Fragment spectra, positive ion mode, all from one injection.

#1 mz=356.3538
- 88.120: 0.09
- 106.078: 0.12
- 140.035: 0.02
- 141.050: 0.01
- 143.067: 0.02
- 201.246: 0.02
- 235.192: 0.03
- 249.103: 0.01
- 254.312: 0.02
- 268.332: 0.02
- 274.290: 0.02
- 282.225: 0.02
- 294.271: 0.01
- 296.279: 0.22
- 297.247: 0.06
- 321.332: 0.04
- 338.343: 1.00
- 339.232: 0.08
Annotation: Ion formula C22H46NO2+; adduct and structure open. Retention time: 539 s.
Peaks:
  106.078 C8H10+•
  338.343 C22H44NO+ loss of H2O

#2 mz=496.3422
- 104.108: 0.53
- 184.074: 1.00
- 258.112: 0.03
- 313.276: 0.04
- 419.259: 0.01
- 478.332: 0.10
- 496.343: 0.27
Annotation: lysophosphatidylcholine; LPC 16:0; C24H50NO7P; [M+H]+. Retention time: 459 s.
Peaks:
  104.108 C5H14NO+
  184.074 C5H15NO4P+
  478.332 C24H49NO6P+ loss of H2O
  496.343 precursor

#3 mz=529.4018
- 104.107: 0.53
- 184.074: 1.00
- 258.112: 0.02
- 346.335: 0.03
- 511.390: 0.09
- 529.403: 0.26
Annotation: Precursor ion composition C32H53N2O4+; no structure assigned. Retention time: 500 s.
Peaks:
  104.107 C5H14NO+
  184.074 C9H12O4+•
  529.403 precursor

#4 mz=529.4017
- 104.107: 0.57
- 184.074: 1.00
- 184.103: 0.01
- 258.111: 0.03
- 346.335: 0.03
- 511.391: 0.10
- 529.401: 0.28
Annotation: Formula only (level 4): ion C32H53N2O4+; adduct uncertain. Retention time: 480 s.
Peaks:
  104.107 C5H14NO+
  184.074 C9H12O4+•
  511.391 C32H51N2O3+ loss of H2O
  529.401 precursor

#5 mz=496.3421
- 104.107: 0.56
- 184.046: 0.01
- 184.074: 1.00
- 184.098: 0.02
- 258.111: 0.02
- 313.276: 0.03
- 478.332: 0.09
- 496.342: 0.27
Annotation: Lipid: LPC 16:0 (C24H50NO7P, [M+H]+). Branching and the place of the chain on the backbone are not determined. Retention time: 469 s.
Peaks:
  104.107 C5H14NO+
  184.074 C5H15NO4P+
  478.332 C24H49NO6P+ loss of H2O
  496.342 precursor

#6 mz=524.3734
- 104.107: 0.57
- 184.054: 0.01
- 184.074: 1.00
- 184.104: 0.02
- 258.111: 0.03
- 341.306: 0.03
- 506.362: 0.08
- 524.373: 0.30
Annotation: Level 3: LPC 18:0 | C26H54NO7P | [M+H]+. Retention time: 564 s.
Peaks:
  104.107 C5H14NO+
  184.074 C5H15NO4P+
  506.362 C26H53NO6P+ loss of H2O
  524.373 precursor

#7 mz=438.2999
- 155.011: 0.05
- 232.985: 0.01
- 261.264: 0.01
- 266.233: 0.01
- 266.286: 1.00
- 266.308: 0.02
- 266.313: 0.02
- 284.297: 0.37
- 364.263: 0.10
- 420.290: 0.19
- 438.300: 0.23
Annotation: [M+H]+ of LPE O-16:1, C21H44NO6P; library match, given at the level the spectrum supports. Double-bond position and branching are not determined. Retention time: 521 s.
Peaks:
  155.011 C3H8O5P+
  266.286 C18H36N+
  284.297 C18H38NO+
  364.263 C18H39NO4P+ loss of C3H6O2
  420.290 C21H43NO5P+ loss of H2O
  438.300 precursor

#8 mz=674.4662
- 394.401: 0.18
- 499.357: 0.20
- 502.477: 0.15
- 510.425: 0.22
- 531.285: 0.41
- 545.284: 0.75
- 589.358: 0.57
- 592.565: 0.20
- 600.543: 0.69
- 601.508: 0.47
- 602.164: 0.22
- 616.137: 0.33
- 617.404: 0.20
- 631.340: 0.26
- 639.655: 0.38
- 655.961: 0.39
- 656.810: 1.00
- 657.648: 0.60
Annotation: Unknown. Retention time: 503 s.

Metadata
Source: Homo sapiens
Instrument: LTQ Orbitrap Velos
Treatment: viral protein NSP6 plasmid
Strain: HEK293T
Material: cells
Time: 48 h
Study: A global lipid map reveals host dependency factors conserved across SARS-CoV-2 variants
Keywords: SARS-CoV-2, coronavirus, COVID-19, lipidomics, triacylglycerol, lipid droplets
